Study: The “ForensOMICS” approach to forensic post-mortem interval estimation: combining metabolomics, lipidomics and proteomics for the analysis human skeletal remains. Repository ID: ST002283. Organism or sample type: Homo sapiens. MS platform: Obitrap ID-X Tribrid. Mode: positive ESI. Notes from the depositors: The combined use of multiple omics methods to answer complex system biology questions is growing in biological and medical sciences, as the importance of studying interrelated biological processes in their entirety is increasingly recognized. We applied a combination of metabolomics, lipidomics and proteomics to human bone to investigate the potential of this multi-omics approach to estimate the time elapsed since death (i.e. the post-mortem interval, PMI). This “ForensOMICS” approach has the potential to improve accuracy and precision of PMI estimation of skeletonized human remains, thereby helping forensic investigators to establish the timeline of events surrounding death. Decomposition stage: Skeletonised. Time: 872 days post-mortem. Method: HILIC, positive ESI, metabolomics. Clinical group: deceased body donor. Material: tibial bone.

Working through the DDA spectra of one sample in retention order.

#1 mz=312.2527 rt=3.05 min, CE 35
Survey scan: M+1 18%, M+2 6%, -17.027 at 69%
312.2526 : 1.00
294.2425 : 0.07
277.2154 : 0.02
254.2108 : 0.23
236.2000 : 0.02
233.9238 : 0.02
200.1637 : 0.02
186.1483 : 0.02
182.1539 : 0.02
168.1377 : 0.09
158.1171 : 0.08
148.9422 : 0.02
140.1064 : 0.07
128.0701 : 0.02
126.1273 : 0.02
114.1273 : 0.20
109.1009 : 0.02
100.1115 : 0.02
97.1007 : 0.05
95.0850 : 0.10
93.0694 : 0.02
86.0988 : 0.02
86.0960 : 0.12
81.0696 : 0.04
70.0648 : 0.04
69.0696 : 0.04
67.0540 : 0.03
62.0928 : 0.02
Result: Main product ions: 254.2108 C15H28NO2+, 114.1273 C7H16N+, 95.0850 C7H11+, 86.0960 C5H12N+. Composition C18H34NO3+; not identified further. (p = 0.99)

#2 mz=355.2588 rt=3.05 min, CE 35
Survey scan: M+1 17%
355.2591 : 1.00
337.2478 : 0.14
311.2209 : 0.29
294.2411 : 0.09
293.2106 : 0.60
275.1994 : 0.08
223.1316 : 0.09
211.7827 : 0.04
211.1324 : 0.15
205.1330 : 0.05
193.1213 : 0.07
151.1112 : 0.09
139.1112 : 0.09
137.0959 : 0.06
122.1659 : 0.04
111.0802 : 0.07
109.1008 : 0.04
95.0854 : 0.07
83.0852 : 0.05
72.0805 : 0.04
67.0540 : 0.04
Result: Formula only (level 4): C19H34N2O4, [M+H]+.

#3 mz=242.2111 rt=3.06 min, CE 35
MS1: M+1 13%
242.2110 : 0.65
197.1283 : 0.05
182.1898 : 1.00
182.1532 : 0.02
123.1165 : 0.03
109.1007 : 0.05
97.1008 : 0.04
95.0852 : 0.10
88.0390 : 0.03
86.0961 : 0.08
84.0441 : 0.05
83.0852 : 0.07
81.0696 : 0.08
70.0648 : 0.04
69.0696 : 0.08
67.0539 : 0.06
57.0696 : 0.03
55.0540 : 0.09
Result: Peaks explained: 182.1898 C12H24N+, 95.0852 C7H11+, 55.0540 C4H7+. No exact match. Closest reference: Imagabalin, CCCC(C)CC(N)CC(=O)O ([M+H]+ 174.1489), shifted by +68.0626 (+C5H8). Formula C14H27NO2, [M+H]+. The formula is firmer than the structure.

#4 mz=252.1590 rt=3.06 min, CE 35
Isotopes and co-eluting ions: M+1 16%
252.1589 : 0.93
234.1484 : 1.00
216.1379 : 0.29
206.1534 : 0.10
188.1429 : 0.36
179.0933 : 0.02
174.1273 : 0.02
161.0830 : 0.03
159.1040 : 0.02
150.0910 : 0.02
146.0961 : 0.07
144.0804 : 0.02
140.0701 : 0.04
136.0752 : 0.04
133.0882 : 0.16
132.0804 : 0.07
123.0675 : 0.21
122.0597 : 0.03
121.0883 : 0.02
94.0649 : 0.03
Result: C14H22NO3+; most likely C14H21NO3 as [M+H]+. No structure assigned. (p = 0.98)

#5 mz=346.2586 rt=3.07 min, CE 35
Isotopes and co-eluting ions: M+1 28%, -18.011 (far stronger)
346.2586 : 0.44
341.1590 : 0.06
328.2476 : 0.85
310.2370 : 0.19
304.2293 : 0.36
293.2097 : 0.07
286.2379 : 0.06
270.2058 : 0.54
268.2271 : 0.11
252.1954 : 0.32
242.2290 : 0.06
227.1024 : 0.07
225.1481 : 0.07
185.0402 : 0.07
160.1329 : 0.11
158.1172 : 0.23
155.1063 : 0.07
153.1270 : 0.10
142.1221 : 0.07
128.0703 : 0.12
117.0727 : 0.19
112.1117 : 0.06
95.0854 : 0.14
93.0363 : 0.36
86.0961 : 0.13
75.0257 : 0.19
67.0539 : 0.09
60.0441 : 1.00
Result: C18H36NO5+; most likely C18H35NO5 as [M+H]+. No structure assigned. (p = 0.72)

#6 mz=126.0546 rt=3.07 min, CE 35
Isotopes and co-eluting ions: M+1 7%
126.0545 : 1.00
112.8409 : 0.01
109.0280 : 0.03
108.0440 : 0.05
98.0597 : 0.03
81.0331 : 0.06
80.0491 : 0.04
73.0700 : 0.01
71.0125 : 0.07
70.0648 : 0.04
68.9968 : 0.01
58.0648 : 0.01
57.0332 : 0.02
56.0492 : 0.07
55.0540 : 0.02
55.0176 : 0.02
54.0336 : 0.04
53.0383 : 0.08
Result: Fragment formulas: 81.0331 C5H5O+, 71.0125 C3H3O2+, 56.0492 C3H6N+, 53.0383 C4H5+. C6H8NO2+; most likely C6H7NO2 as [M+H]+. No structure assigned. (p = 0.99).
Ranked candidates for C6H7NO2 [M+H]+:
- 2-methyl-4H-1,4-oxazepin-5-one, CC1=CNC(=O)C=CO1, p=0.06
- Cc1occc(=O)c1N (in silico), p=0.04
- Cc1c(N)occc1=O (in silico), p=0.03
- none of these, p=0.87

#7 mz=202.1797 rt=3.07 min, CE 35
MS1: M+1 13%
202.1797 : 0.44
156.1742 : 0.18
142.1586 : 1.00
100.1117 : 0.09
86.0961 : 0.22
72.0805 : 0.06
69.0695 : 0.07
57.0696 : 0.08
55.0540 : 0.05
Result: Peaks explained: 142.1586 C9H20N+, 86.0961 C5H12N+. C11H24NO2+; most likely C11H23NO2 as [M+H]+. No structure assigned. (p = 0.96)

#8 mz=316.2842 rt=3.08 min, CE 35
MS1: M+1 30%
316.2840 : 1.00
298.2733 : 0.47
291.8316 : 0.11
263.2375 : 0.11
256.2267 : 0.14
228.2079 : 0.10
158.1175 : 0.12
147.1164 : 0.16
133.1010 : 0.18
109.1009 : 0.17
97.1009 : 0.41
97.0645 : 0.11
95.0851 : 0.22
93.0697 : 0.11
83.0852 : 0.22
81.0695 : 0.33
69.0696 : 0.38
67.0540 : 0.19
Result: Fragments: 298.2733 C18H36NO2+, 97.1009 C7H13+, 81.0695 C6H9+, 69.0696 C5H9+. Composition C18H38NO3+; not identified further. (p = 0.99)

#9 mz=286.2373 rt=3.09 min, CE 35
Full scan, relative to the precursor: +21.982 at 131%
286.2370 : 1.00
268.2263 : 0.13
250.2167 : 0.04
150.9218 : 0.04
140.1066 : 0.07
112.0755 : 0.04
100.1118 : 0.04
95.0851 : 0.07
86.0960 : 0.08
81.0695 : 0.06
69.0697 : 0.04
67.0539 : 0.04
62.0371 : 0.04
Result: Composition C16H32NO3+; not identified further. (p = 0.97)

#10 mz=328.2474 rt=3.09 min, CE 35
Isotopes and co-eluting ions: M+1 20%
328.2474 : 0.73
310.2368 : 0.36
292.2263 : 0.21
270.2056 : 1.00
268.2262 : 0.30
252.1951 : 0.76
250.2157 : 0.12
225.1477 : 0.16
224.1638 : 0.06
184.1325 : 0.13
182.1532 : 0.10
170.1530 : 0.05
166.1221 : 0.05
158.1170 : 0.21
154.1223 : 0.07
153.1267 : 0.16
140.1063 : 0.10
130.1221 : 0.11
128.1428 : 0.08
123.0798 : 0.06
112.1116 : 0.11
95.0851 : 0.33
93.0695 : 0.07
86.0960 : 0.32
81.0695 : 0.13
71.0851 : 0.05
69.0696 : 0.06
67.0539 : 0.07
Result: Composition C18H34NO4+; not identified further. (p = 0.99)

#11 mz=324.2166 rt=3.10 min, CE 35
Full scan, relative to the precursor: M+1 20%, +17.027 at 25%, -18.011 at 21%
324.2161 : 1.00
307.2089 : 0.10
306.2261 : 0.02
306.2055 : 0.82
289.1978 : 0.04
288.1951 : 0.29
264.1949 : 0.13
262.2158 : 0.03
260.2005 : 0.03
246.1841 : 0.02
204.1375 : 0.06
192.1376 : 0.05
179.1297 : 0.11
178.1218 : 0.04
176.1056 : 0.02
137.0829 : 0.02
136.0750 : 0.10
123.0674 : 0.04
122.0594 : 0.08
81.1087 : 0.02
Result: C18H30NO4+; most likely C18H29NO4 as [M+H]+. No structure assigned. (p = 0.99)

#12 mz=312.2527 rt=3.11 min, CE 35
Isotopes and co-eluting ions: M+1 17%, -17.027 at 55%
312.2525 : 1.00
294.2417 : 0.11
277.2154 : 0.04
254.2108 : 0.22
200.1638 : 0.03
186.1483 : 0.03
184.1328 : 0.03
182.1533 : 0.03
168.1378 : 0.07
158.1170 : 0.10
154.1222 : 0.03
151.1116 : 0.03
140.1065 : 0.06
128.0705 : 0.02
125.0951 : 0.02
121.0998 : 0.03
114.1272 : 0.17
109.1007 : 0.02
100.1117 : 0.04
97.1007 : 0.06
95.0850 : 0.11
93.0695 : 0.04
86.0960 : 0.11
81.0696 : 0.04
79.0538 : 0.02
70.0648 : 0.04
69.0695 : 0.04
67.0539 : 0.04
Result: Composition C18H34NO3+; not identified further. (p = 0.99)

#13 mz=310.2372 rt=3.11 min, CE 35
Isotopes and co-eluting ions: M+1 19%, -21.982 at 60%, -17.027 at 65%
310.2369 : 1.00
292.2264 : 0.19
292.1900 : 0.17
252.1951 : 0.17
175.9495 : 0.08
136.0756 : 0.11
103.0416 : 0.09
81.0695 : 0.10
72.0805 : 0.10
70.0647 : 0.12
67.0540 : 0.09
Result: Composition C18H32NO3+; not identified further. (p = 0.90).
Ranked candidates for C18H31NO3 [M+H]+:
- CCN(C)CC1C(=O)OC2CC(C)C3CCC(O)C3(C)CC21, p=0.17
- CC1(O)CCCCC1C1CCCN1C(=O)C1CCC(O)CC1, p=0.04
- CCCCCC1OC(C)(C)OC1C=CC(=O)N1CCCCC1, p=0.04
- none of these, p=0.75

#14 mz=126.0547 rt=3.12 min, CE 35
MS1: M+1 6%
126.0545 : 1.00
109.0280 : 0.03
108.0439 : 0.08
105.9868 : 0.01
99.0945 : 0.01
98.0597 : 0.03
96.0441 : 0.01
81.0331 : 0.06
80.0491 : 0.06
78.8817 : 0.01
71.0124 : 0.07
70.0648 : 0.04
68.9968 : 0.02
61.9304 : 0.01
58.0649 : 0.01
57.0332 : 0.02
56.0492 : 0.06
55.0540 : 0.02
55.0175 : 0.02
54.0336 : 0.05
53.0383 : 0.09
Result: Peaks explained: 108.0439 C6H6NO+, 81.0331 C5H5O+, 80.0491 C5H6N+, 71.0124 C3H3O2+, 56.0492 C3H6N+, 53.0383 C4H5+. C6H8NO2+; most likely C6H7NO2 as [M+H]+. No structure assigned. (p = 0.99).
Ranked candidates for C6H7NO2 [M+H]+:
- 2-methyl-4H-1,4-oxazepin-5-one, CC1=CNC(=O)C=CO1, p=0.06
- Cc1occc(=O)c1N (in silico), p=0.04
- Cc1c(N)occc1=O (in silico), p=0.03
- none of these, p=0.87

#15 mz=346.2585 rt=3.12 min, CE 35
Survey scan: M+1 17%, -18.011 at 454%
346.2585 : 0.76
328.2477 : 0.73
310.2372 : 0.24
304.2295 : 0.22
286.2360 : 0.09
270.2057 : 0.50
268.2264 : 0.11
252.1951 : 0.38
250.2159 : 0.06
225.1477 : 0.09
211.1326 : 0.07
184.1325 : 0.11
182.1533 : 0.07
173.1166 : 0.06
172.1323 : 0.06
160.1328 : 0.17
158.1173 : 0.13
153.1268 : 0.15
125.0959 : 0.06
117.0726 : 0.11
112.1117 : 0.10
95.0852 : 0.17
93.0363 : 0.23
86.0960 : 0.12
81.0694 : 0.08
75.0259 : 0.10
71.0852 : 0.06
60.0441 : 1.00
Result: Peaks explained: 328.2477 C18H34NO4+, 270.2057 C15H28NO3+, 252.1951 C15H26NO2+, 60.0441 C2H6NO+. C18H36NO5+; most likely C18H35NO5 as [M+H]+. No structure assigned. (p = 0.71)

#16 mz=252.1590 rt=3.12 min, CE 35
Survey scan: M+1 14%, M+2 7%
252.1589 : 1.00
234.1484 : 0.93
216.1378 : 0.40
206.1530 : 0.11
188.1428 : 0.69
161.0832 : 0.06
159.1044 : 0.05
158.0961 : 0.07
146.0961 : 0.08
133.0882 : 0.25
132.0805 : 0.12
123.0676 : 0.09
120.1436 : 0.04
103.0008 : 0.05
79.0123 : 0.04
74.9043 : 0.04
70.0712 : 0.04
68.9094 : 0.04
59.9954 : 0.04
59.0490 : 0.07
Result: Assigned ions: 234.1484 C14H20NO2+, 188.1428 C13H18N+. C14H22NO3+; most likely C14H21NO3 as [M+H]+. No structure assigned. (p = 0.98)

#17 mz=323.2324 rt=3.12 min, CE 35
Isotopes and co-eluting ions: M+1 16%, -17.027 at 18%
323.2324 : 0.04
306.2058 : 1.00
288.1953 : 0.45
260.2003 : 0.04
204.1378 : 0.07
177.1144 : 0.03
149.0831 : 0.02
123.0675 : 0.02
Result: Main product ions: 306.2058 C18H28NO3+, 288.1953 C18H26NO2+, 260.2003 C17H26NO+, 204.1378 C13H18NO+. Composition C18H31N2O3+; not identified further. (p = 0.99)

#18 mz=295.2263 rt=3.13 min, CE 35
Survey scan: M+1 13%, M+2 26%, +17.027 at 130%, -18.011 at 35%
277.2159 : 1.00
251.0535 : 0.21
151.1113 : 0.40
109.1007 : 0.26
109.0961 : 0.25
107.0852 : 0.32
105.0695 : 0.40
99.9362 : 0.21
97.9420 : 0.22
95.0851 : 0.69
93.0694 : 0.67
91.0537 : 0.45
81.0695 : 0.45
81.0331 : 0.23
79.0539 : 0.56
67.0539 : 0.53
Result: Fragments: 277.2159 C18H29O2+, 95.0851 C7H11+, 93.0694 C7H9+, 79.0539 C6H7+. Composition C18H31O3+; not identified further. (p = 1.00)

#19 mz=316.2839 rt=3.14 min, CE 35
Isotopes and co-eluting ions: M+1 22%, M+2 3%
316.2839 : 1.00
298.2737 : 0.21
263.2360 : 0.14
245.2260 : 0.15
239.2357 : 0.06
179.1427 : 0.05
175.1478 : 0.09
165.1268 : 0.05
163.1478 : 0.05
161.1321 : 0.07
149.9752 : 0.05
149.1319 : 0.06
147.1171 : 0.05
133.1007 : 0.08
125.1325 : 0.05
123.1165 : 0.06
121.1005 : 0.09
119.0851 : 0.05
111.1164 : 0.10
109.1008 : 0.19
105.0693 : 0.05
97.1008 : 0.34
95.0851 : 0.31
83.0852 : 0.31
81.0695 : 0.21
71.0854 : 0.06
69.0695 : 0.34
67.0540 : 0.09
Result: Composition C18H38NO3+; not identified further. (p = 1.00)

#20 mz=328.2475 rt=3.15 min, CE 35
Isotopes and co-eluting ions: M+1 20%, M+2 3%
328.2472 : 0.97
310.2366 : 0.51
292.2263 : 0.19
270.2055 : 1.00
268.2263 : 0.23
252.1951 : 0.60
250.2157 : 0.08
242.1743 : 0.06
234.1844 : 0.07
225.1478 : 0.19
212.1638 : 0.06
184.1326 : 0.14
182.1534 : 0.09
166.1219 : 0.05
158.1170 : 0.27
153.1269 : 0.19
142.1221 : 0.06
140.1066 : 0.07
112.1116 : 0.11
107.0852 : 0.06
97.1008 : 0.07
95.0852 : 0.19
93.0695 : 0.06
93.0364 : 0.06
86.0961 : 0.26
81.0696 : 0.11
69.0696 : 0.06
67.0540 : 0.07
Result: Fragment formulas: 270.2055 C15H28NO3+, 252.1951 C15H26NO2+. Composition C18H34NO4+; not identified further. (p = 0.99)

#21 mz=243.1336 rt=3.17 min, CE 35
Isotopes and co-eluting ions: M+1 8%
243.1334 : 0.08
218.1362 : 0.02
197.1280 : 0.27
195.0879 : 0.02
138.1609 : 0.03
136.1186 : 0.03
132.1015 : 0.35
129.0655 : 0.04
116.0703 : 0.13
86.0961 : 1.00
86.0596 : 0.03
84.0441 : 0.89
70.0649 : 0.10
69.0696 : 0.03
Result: Assigned ions: 197.1280 C10H17N2O2+, 132.1015 C6H14NO2+, 86.0961 C5H12N+, 84.0441 C4H6NO+. Level 3: related to the [M+H]+ ion of Pyroglutamylvaline, CC(C)C(NC(=O)C1CCC(=O)N1)C(=O)O, with +CH2 (+14.0157 Da). Likely C11H18N2O4, observed as [M+H]+. Reads as one more CH2 (methylated form or homolog). The link is tentative.

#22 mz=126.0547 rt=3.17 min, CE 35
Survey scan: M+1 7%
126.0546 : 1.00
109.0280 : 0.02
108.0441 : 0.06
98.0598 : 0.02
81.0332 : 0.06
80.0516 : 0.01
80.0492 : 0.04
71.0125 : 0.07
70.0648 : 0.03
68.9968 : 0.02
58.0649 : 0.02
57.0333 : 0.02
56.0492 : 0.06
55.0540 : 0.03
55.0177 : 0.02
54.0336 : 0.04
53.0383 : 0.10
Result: C6H8NO2+; most likely C6H7NO2 as [M+H]+. No structure assigned. (p = 0.99).
Ranked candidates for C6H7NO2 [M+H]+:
- 2-methyl-4H-1,4-oxazepin-5-one, CC1=CNC(=O)C=CO1, p=0.06
- Cc1occc(=O)c1N (in silico), p=0.04
- Cc1c(N)occc1=O (in silico), p=0.03
- none of these, p=0.87
